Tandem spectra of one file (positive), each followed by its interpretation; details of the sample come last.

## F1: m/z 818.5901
184.074	100
634.587	39	C37H81NO4P+ loss of C7H4O6
633.584	32	C41H77O4+ loss of C3H8NO6P
631.558	23
629.555	23
632.573	23	C37H79NO4P+ loss of C7H6O6
630.552	18	C37H77NO4P+ loss of C7H8O6
631.628	17
95.084	14
295.296	13	C20H39O+
635.595	12	C41H79O4+ loss of C3H6NO6P
278.101	12
353.291	12
137.139	12
674.672	12
265.255	12
296.306	12
742.308	12
606.568	11
342.074	11
185.077	11
567.920	11
Best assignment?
Fragments are those of a phosphatidylserine. Mass fits PS 38:1, C44H84NO10P, as [M+H]+. Observed at 134 s.

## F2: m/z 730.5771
339.291	100
340.293	35
392.289	28	C20H43NO4P+
307.312	13
309.304	11
308.296	10	C20H38NO+
591.563	10
165.173	9
184.074	9	C12H10NO+
294.308	9
453.834	9
149.134	9
186.983	8
341.288	8
504.343	8	C26H51NO6P+
449.395	8	C29H53O3+
464.140	8
241.226	7
370.935	7
263.237	7	C18H31O+
112.081	7
310.320	7
Best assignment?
Ion formula C41H81NO7P+; adduct and structure open. Class: Glycerophospholipids. Estimated probability 0.93. Observed at 139 s.

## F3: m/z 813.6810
184.072	100	C5H15NO4P+
629.550	32
207.997	29
631.561	25
630.549	24
155.009	14
185.080	14
627.524	11
633.590	10
605.557	10
266.250	9
628.539	9	C37H75NO4P+ loss of C10H19NO2
342.302	8
114.941	8
135.115	8	C10H15+
551.521	8
551.505	7
610.183	7
95.088	7
265.277	7
421.268	7
634.605	7
What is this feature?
Fragments are those of a sphingomyelin. Mass fits SM 42:2;O2, C47H93N2O6P, as [M+H]+. Only the total of carbons and double bonds is known. Observed at 376 s.

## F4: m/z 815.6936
184.072	100	C5H15NO4P+
629.549	24
633.573	16
208.000	15	C5H7NO6P+
634.577	14
185.075	14
631.562	14
630.546	10
341.307	9
265.252	8	C18H33O+
186.076	8
267.285	8
419.263	7
451.235	6
352.279	6
359.212	6
242.055	6	C10H13NO4P+
421.293	6
147.121	6
268.166	6	C11H27NO4P+
507.080	5
554.040	5
What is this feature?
SM 42:1;O2, C47H95N2O6P, [M+H]+; sphingomyelin by its class-specific fragments. Sum composition; the individual chains are not resolved. Observed at 609 s.

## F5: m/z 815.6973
184.073	100	C5H15NO4P+
629.551	14
631.564	11
633.584	11
630.562	7
634.576	6
207.998	5	C5H7NO6P+
632.555	5
124.999	5	C2H6O4P+
185.078	4
What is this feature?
Level 3: SM 42:1;O2 | C47H95N2O6P | [M+H]+. Observed at 616 s.

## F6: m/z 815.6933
184.073	100	C5H15NO4P+
631.555	18	C36H76N2O4P+ loss of C11H20O2
629.537	17	C36H74N2O4P+ loss of C11H22O2
632.560	12
606.550	11
233.158	10
633.585	9
446.036	9
680.747	9
340.302	9
602.411	9
352.277	9
504.340	9	C26H51NO6P+
223.157	8
620.489	8
301.329	8
630.543	8
159.130	8
185.076	8
287.099	8
215.174	7	C11H23N2O2+
413.658	7
Which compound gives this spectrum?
Lipid: SM 42:1;O2 (C47H95N2O6P, [M+H]+). Sum composition; the individual chains are not resolved. Observed at 847 s.

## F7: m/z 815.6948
184.072	100	C5H15NO4P+
208.000	22	C5H7NO6P+
632.571	20	C37H79NO4P+ loss of C10H17NO2
633.576	18
631.571	15
627.536	12
185.078	11
265.265	10	C17H33N2+
629.547	10
209.000	9
605.530	8	C35H74O5P+
630.539	8
634.587	8
798.703	8
124.997	8	C4HN2O3+
531.938	7
137.135	7
168.063	7
179.183	7
229.069	7
588.336	7
125.133	7	C9H17+
Best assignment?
Level 3: SM 42:1;O2 | C47H95N2O6P | [M+H]+. Sum composition; the individual chains are not resolved. Observed at 850 s.

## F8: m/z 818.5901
184.072	100
633.580	34	C41H77O4+ loss of C3H8NO6P
634.577	25	C40H76NO4+ loss of C4H9O6P
369.336	17	C23H45O3+
631.560	17
632.562	15	C40H74NO4+ loss of C4H11O6P
370.343	14
109.097	12
550.951	12
186.069	10
633.648	10	C43H85O2+ loss of CNO8P
151.144	9
629.548	9	C41H73O4+ loss of C3H12NO6P
139.966	9
342.307	9
633.224	9
597.313	9
152.054	9	C4H10NO5+
353.307	9
564.787	9
697.538	9	C37H78O9P+ loss of C7H7NO
110.069	9
What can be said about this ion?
Level 3: PS 38:1 | C44H84NO10P | [M+H]+. Observed at 948 s.

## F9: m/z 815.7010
184.073	100	C5H15NO4P+
633.586	19	C40H77N2O3+ loss of C7H19O3P
185.077	18
631.565	16
629.542	15
207.999	11	C5H7NO6P+
632.568	9
634.577	9
176.152	7
341.305	7
247.245	6
155.010	6	C3H8O5P+
630.565	6
263.258	6
100.115	5
183.786	5
292.301	5	C20H38N+
148.860	5
95.082	5
352.287	5
104.109	5
173.023	5
What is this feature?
SM 42:1;O2, C47H95N2O6P, [M+H]+; sphingomyelin by its class-specific fragments. Only the total of carbons and double bonds is known. Observed at 1096 s.

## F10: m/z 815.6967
184.072	100	C5H15NO4P+
629.544	24
631.560	22
633.574	22
185.071	17
207.997	15
632.570	10	C37H79NO4P+ loss of C10H17NO2
339.282	9
341.303	8	C21H41O3+
630.551	7
606.559	6	C35H77NO4P+
264.263	6
605.540	5
815.686	5
632.635	4	C42H82NO2+ loss of C5H14NO4P
Annotation?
sphingomyelin; SM 42:1;O2; C47H95N2O6P; [M+H]+. Observed at 1100 s.

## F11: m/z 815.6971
184.073	100	C5H15NO4P+
629.548	19
631.564	14
185.073	13
633.580	13
207.999	10	C5H7NO6P+
630.548	8
634.589	6
264.261	5
632.581	5
109.102	5	C8H13+
265.260	5
204.083	4
Which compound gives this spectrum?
[M+H]+ of SM 42:1;O2, C47H95N2O6P (rule-based lipid annotation). Observed at 1173 s.

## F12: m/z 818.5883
184.072	100
633.585	38
631.563	18	C41H75O4+ loss of C3H10NO6P
632.569	15	C37H79NO4P+ loss of C7H6O6
634.578	13	C40H76NO4+ loss of C4H9O6P
352.293	10
352.269	9	C17H38NO6+
339.290	9	C21H39O3+
124.998	7
630.567	7
635.589	7
185.073	7
630.533	7
95.088	6
629.548	6	C41H73O4+ loss of C3H12NO6P
353.292	5
287.025	5
294.369	4
141.170	4
368.018	4
815.674	4
135.119	4
What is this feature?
Level 3: PS 38:1 | C44H84NO10P | [M+H]+. Only the total of carbons and double bonds is known. Observed at 1175 s.

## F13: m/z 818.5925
184.073	100
633.578	40	C41H77O4+ loss of C3H8NO6P
631.567	27	C41H75O4+ loss of C3H10NO6P
634.587	22	C37H81NO4P+ loss of C7H4O6
630.561	14
605.557	13	C36H78O4P+
632.560	12	C40H74NO4+ loss of C4H11O6P
635.583	8
204.088	8
629.537	7
521.356	6	C27H54O7P+
185.077	6
606.539	6
111.113	6
339.285	6
654.341	6
252.277	5
265.245	5
138.051	5
151.154	5
706.688	5
333.152	5
Which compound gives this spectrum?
Level 3: PS 38:1 | C44H84NO10P | [M+H]+. Sum composition; the individual chains are not resolved. Observed at 1177 s.

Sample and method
MS platform: maXis
This injection: method: aqueous extract, maXis; run type: blank
Data set: Human dataset
MassIVE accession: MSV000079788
